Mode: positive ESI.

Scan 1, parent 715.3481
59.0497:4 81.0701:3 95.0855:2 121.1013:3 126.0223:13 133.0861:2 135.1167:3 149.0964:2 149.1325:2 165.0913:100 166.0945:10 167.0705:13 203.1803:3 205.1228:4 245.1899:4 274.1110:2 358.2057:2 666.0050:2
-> No annotation. Elutes at 241 s.

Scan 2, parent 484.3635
60.0813:28[C3H10N+] 67.0547:11[C5H7+] 81.0701:23[C6H9+] 85.0286:100[C4H5O2+] 90.9769:8 93.0701:16[C7H9+] 95.0857:19[C7H11+] 107.0858:9[C8H11+] 109.1013:12[C8H13+] 119.0858:9[C9H11+] 121.1013:20[C9H13+] 126.0223:18 133.1013:9[C10H13+] 135.1172:17[C10H15+] 161.1330:8[C12H17+] 284.8286:8 305.2481:17[C20H33O2+] 484.3636:33[C27H50NO6+ precursor]
-> acylcarnitine; CAR 20:2;O2; C27H49NO6; [M+H]+. Elutes at 276 s.

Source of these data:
Sample origin: Mus musculus
Acquired on: Q Exactive
Sample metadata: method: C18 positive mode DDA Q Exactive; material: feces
Project: Maternal Infant Mouse Antibiotics
